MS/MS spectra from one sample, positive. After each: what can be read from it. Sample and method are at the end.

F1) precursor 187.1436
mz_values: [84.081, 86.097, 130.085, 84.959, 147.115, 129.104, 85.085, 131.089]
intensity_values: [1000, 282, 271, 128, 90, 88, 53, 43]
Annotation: Ion formula C9H19N2O2+; adduct and structure open. May be an in-source fragment. It comes off at 0.7 min.
Peak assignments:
  84.081: C5H10N+
  130.085: C6H12NO2+

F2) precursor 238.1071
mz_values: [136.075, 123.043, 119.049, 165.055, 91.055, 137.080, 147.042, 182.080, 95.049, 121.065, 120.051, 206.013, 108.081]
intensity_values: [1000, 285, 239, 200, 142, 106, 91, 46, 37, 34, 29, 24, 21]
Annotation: C12H15NO4, [M+H]+, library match (level 2). SMILES CCC(=O)NC(Cc1ccc(O)cc1)C(=O)O. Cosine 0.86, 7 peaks. It comes off at 2.5 min.
Peak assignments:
  91.055: C7H7+ benzyl/tropylium
  95.049: C6H7O+ (*c1ccc(O)cc1)
  119.049: C8H7O+
  123.043: C7H7O2+
  136.075: C8H10NO+ tyrosine immonium
  165.055: C9H9O3+ (*C(Cc1ccc(O)cc1)C(=O)O)
  182.080: C9H12NO3+ (*NC(Cc1ccc(O)cc1)C(=O)O)

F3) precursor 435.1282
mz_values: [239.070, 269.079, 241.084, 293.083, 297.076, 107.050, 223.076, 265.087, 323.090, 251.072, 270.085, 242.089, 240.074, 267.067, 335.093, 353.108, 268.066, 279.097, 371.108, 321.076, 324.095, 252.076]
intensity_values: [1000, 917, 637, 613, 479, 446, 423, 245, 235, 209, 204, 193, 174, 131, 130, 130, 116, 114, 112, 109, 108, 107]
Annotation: Ion C21H23O10+, likely [M+H]+ of C21H22O10; structure open. It comes off at 2.6 min.
Possible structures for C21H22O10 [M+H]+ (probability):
  O=C1c2ccc(O)c(C3OC(CO)C(O)C(O)C3O)c2OC1(O)Cc1ccc(O)cc1: 24%
  not listed: 76%
Peak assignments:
  223.076: C15H11O2+
  239.070: C15H11O3+
  241.084: C15H13O3+
  265.087: C17H13O3+
  269.079: C16H13O4+
  297.076: C17H13O5+
  321.076: C19H13O5+
  323.090: C19H15O5+
  335.093: C20H15O5+

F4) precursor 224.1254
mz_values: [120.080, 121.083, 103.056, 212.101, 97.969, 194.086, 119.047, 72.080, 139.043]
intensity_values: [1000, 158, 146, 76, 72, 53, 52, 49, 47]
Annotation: Ion C10H19NNaO3+, likely [M+Na]+ of C10H19NO3; structure open. Class: Carboxylic acids and derivatives. This ion alone may not settle the call. It comes off at 3.8 min.
Peak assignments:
  119.047: C6H8NaO+
  120.080: C8H10N+

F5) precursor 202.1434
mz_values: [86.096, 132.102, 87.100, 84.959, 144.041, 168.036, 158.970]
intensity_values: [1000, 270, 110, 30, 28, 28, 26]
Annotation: Ion C10H20NO3+, likely [M+H]+ of C10H19NO3; structure open. Class: Carboxylic acids and derivatives. It comes off at 3.8 min.
Peak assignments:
  86.096: C5H12N+
  132.102: C6H14NO2+

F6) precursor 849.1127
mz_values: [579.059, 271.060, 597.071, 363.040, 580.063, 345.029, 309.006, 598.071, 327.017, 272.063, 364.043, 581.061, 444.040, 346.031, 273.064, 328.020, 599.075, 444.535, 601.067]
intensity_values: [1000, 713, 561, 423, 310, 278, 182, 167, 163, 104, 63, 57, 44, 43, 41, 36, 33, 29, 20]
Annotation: No annotation. It comes off at 4.5 min.

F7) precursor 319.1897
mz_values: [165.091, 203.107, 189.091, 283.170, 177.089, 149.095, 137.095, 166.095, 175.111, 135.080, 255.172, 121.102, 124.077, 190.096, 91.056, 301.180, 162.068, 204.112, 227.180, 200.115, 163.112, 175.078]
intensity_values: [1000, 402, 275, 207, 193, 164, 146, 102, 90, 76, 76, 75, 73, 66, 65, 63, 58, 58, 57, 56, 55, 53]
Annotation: Ion C19H27O4+, likely [M+H]+ of C19H26O4; structure open. It comes off at 5.3 min.
Peak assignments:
  135.080: C9H11O+
  137.095: C9H13O+
  163.112: C11H15O+
  165.091: C10H13O2+
  175.111: C12H15O+
  189.091: C12H13O2+
  203.107: C13H15O2+
  227.180: C17H23+
  283.170: C19H23O2+
  301.180: C19H25O3+

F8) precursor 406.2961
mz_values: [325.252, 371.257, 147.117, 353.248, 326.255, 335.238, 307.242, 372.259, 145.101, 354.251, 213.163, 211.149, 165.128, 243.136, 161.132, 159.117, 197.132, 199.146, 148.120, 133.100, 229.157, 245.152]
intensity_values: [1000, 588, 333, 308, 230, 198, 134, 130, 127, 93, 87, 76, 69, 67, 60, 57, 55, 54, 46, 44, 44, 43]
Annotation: Ion C24H40NO4+, likely [M+NH4]+ of C24H36O4; structure open. Class: Steroids and steroid derivatives. It comes off at 5.8 min.
Possible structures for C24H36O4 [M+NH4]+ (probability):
  3,12-Diketocholanic acid, CC(CCC(=O)O)C1CCC2C3CCC4CC(=O)CCC4(C)C3CC(=O)C12C: 45%
  3,7-Diketocholanic acid, CC(CCC(=O)O)C1CCC2C3C(=O)CC4CC(=O)CCC4(C)C3CCC12C: 7%
  not listed: 48%
Peak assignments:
  133.100: C10H13+
  145.101: C11H13+
  147.117: C11H15+
  159.117: C12H15+
  161.132: C12H17+
  165.128: C11H17O+
  197.132: C15H17+
  213.163: C16H21+
  307.242: C23H31+
  325.252: C23H33O+
  335.238: C24H31O+
  353.248: C24H33O2+
  371.257: C24H35O3+

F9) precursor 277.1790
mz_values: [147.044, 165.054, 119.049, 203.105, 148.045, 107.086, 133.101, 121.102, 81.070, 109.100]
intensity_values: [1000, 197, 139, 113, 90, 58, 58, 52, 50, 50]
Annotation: Level 3: related to the [M+H]+ ion of Dibutyl phthalate, CCCCOC(=O)c1ccccc1C(=O)OCCCC, with +CH2 -O (-1.9793 Da). (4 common, 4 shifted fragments) Ion C17H25O3+, neutral C17H24O3. Treat the relationship as a lead only. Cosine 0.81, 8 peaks. It comes off at 6.3 min.
Peak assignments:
  81.070: C6H9+
  109.100: C8H13+
  119.049: C8H7O+
  121.102: C9H13+
  133.101: C10H13+
  147.044: C9H7O2+
  165.054: C9H9O3+

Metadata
Organism or sample type: Acinonyx jubatus
Acquired on: maXis
Health: healthy
Material: feces
Data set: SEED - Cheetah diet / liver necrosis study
Keywords: cheetah, liver, diet, food, fecal
